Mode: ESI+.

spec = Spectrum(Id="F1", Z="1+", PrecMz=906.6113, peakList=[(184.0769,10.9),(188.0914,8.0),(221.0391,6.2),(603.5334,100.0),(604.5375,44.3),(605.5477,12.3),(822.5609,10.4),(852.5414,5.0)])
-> The ion is C47H89NO13P+. Likely class: Glycerophospholipids. Confidence 0.99. Elutes at 8.0 min.
Assigned peaks: 603.5334 = C39H71O4+; 188.0914 = C8H14NO4+

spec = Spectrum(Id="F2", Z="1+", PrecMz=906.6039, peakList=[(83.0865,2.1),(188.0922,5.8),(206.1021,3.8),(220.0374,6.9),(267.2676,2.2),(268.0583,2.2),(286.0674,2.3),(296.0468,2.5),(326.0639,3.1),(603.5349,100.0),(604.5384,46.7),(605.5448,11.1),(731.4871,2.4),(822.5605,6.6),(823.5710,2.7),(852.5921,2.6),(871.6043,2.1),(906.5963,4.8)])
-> The ion is C47H89NO13P+. Likely class: Glycerophospholipids. Confidence 0.99. Elutes at 8.4 min.
Assigned peaks: 906.5963 = C47H89NO13P+ (precursor); 603.5349 = C39H71O4+; 220.0374 = C7H11NO5P+; 188.0922 = C8H14NO4+

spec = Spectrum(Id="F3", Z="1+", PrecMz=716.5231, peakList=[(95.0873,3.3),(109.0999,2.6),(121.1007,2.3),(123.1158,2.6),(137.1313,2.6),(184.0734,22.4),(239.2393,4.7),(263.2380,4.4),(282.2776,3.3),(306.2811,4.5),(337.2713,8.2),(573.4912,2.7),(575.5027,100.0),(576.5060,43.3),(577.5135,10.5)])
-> The ion is C39H75NO8P+. Likely class: Glycerophospholipids. Confidence 1.00. Elutes at 9.0 min.
Assigned peaks: 575.5027 = C37H67O4+; 263.2380 = C18H31O+

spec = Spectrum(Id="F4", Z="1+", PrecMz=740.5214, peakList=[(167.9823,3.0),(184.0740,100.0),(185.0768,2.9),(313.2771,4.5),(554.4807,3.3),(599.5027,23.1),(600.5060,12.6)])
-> The ion is C41H75NO8P+. Likely class: Glycerophospholipids. Confidence 1.00. Elutes at 8.6 min.
Assigned peaks: 599.5027 = C39H67O4+

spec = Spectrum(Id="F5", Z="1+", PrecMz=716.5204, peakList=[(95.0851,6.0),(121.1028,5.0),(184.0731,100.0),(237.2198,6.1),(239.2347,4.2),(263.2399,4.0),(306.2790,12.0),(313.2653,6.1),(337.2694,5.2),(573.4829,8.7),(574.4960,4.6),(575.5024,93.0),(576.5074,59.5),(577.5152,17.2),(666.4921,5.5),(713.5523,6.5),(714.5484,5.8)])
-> The ion is C39H75NO8P+. Likely class: Glycerophospholipids. Confidence 1.00. Elutes at 8.8 min.
Assigned peaks: 575.5024 = C37H67O4+; 574.4960 = C33H69NO4P+; 306.2790 = C20H36NO+; 95.0851 = C7H11+

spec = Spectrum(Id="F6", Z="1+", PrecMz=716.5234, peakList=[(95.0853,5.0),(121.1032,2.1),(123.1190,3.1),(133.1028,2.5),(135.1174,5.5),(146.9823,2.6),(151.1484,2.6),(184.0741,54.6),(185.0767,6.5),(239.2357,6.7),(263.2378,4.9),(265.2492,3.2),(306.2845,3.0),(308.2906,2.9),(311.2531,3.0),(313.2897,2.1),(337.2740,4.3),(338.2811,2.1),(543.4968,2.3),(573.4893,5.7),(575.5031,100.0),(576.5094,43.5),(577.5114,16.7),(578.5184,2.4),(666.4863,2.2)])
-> The ion is C39H75NO8P+. Likely class: Glycerophospholipids. Confidence 1.00. Elutes at 8.9 min.
Assigned peaks: 575.5031 = C37H67O4+; 573.4893 = C37H65O4+; 337.2740 = C21H37O3+; 263.2378 = C18H31O+; 135.1174 = C10H15+; 95.0853 = C7H11+

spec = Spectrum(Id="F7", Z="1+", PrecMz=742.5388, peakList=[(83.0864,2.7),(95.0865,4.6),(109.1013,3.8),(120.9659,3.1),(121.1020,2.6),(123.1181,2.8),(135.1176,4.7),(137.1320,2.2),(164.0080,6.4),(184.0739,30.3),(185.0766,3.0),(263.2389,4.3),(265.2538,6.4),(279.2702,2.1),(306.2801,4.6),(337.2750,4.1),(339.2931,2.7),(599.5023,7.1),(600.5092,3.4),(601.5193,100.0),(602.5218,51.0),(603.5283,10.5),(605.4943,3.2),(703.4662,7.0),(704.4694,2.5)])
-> The ion is C41H77NO8P+. Likely class: Glycerophospholipids. Confidence 0.99. Elutes at 9.1 min.
Assigned peaks: 601.5193 = C39H69O4+; 599.5023 = C39H67O4+; 337.2750 = C21H37O3+; 306.2801 = C20H36NO+; 265.2538 = C18H33O+; 135.1176 = C10H15+; 95.0865 = C7H11+

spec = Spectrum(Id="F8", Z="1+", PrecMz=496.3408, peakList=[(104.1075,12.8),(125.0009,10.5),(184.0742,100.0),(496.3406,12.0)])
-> The ion is C24H51NO7P+. Likely class: Glycerophospholipids. Confidence 0.99. Elutes at 7.1 min.
Assigned peaks: 496.3406 = C24H51NO7P+ (precursor); 125.0009 = C2H6O4P+; 104.1075 = C5H14NO+

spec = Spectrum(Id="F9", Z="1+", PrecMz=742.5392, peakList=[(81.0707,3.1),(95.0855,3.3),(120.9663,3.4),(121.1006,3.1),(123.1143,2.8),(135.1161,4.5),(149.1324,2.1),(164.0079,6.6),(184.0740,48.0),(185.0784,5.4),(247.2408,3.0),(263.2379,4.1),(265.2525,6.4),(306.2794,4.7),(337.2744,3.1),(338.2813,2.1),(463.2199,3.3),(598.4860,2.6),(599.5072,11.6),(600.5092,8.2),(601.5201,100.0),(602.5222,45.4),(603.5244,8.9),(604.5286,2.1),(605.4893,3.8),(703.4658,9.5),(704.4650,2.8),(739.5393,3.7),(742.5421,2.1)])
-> The ion is C41H77NO8P+. Likely class: Glycerophospholipids. Confidence 0.99. Elutes at 9.0 min.
Assigned peaks: 742.5421 = C41H77NO8P+ (precursor); 601.5201 = C39H69O4+; 306.2794 = C20H36NO+; 265.2525 = C18H33O+; 263.2379 = C18H31O+; 135.1161 = C10H15+

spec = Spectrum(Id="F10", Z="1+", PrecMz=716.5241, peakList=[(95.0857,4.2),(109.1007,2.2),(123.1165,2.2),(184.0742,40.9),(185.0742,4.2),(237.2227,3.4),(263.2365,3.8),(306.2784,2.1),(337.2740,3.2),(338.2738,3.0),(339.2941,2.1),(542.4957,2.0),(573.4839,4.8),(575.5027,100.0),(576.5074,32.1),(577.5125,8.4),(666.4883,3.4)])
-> The ion is C39H75NO8P+. Likely class: Glycerophospholipids. Confidence 1.00. Elutes at 8.9 min.
Assigned peaks: 575.5027 = C37H67O4+; 95.0857 = C7H11+

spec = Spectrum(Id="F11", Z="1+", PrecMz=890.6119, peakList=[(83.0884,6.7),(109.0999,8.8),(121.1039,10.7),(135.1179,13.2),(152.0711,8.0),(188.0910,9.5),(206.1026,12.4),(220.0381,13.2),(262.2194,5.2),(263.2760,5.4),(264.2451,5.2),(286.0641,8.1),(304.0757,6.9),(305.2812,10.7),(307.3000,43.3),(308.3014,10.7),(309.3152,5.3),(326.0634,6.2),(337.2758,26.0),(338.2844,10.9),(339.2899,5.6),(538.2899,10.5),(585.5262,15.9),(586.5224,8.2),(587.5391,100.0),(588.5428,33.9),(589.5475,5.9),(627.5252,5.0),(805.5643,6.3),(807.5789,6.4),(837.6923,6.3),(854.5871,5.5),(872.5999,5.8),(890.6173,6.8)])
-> C47H89NO12P+; most likely C47H88NO12P as [M+H]+. No structure assigned. Likely class: Glycerophospholipids. Confidence 0.93. Elutes at 8.8 min.
Chance of each structure for C47H88NO12P [M+H]+: CCCCCC=CCC=CCCCCCCCC(=O)OC(COCCCCCCCCC=CCCCCCCCC)COP(=O)(O)OCCNCC1(O)OCC(O)C(O)C1O (in silico), p=13%; not listed, p=87%
Assigned peaks: 890.6173 = C47H89NO12P+ (precursor); 872.5999 = C47H87NO11P+; 587.5391 = C39H71O3+; 585.5262 = C39H69O3+; 339.2899 = C21H39O3+; 338.2844 = C24H36N+; 337.2758 = C24H35N+•; 326.0634 = C10H17NO9P+; 309.3152 = C21H41O+; 307.3000 = C21H39O+; 206.1026 = C8H16NO5+; 188.0910 = C8H14NO4+; 152.0711 = C8H10NO2+; 135.1179 = C10H15+

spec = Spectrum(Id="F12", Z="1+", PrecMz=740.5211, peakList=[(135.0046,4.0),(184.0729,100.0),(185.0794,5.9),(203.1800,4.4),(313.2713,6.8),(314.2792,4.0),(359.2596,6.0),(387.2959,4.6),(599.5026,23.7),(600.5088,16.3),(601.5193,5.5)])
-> The ion is C41H75NO8P+. Likely class: Glycerophospholipids. Confidence 1.00. Elutes at 8.5 min.
Assigned peaks: 601.5193 = C39H69O4+; 599.5026 = C39H67O4+; 359.2596 = C23H35O3+; 203.1800 = C15H23+

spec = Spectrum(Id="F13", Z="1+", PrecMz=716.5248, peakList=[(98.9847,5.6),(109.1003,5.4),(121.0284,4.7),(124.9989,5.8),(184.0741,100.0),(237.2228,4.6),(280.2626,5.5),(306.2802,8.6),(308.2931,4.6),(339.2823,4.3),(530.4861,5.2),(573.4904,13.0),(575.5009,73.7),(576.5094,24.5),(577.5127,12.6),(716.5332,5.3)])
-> The ion is C39H75NO8P+. Likely class: Glycerophospholipids. Confidence 1.00. Elutes at 8.8 min.
Assigned peaks: 576.5094 = C33H71NO4P+; 573.4904 = C37H65O4+; 306.2802 = C20H36NO+; 280.2626 = C18H34NO+; 124.9989 = C2H6O4P+; 121.0284 = C7H5O2+; 109.1003 = C8H13+; 98.9847 = H4O4P+

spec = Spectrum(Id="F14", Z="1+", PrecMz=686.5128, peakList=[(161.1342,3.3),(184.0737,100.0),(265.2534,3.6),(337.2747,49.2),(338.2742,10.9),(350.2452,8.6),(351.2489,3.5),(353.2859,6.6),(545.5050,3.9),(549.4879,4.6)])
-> [M+H]+ of PC O-30:3, C38H72NO7P (rule-based lipid annotation). Elutes at 8.7 min.
Assigned peaks: 549.4879 = C35H65O4+; 350.2452 = C17H37NO4P+; 337.2747 = C21H37O3+

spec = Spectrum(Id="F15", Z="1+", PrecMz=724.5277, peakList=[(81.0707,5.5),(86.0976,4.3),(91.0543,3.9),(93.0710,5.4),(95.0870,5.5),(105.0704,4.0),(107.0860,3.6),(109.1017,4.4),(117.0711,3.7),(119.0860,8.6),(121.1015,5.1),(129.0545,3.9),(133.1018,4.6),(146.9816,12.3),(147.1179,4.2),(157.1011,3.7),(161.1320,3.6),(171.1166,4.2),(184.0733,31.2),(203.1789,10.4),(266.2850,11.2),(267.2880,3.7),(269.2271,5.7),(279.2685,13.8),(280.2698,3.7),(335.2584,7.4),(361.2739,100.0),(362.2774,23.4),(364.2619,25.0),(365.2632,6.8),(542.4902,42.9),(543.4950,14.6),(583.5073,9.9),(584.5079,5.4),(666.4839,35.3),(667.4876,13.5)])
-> The ion is C41H75NO7P+. Likely class: Glycerophospholipids. Confidence 0.99. Elutes at 9.0 min.
Assigned peaks: 666.4839 = C38H69NO6P+; 583.5073 = C39H67O3+; 364.2619 = C18H39NO4P+; 361.2739 = C23H37O3+; 335.2584 = C21H35O3+; 279.2685 = C19H35O+; 269.2271 = C20H29+; 266.2850 = C18H36N+; 203.1789 = C15H23+; 171.1166 = C13H15+; 133.1018 = C10H13+; 121.1015 = C9H13+; 119.0860 = C9H11+; 109.1017 = C8H13+; 105.0704 = C8H9+; 81.0707 = C6H9+

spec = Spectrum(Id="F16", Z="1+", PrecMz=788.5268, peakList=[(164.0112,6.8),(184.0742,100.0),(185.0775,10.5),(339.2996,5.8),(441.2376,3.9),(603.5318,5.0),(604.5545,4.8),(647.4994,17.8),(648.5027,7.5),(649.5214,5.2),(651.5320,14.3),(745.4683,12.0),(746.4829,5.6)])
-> Level 4: C45H75NO8P+. Elutes at 8.5 min.
Assigned peaks: 745.4683 = C42H68NO8P+•; 649.5214 = C43H69O4+; 164.0112 = C4H7NO4P+

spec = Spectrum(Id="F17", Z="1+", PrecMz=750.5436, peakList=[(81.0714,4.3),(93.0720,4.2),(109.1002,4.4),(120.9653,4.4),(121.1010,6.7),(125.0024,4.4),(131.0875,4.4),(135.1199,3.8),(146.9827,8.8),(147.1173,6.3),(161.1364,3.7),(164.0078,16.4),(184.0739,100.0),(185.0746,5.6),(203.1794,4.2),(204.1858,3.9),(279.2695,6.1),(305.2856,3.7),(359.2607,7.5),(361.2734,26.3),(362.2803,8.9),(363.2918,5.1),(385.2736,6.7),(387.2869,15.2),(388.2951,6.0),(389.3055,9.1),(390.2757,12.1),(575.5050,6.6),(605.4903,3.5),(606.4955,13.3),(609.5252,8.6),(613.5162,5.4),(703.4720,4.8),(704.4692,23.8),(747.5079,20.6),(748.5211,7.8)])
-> The ion is C43H77NO7P+. Likely class: Glycerophospholipids. Confidence 0.99. Elutes at 9.1 min.
Assigned peaks: 609.5252 = C41H69O3+; 575.5050 = C37H67O4+; 390.2757 = C20H41NO4P+; 389.3055 = C25H41O3+; 385.2736 = C25H37O3+; 361.2734 = C23H37O3+; 279.2695 = C19H35O+; 203.1794 = C15H23+; 147.1173 = C11H15+; 121.1010 = C9H13+

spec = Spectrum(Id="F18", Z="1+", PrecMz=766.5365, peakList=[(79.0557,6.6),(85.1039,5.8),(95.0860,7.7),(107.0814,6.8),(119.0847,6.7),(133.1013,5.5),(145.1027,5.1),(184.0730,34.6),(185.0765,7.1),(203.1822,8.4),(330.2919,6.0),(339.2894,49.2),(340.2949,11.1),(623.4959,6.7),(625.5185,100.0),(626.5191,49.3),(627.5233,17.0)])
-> The ion is C43H77NO8P+. Likely class: Glycerophospholipids. Confidence 0.99. Elutes at 8.3 min.
Assigned peaks: 625.5185 = C41H69O4+; 339.2894 = C21H39O3+; 133.1013 = C10H13+; 119.0847 = C9H11+; 95.0860 = C7H11+

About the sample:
MS platform: maXis
This injection: blank or medium control
Extract: ethanol
Method: C18 RP-UPLC, Bruker maXis Impact QTOF
Material: food
Study: ONR - Human Diet - QTOF
Repository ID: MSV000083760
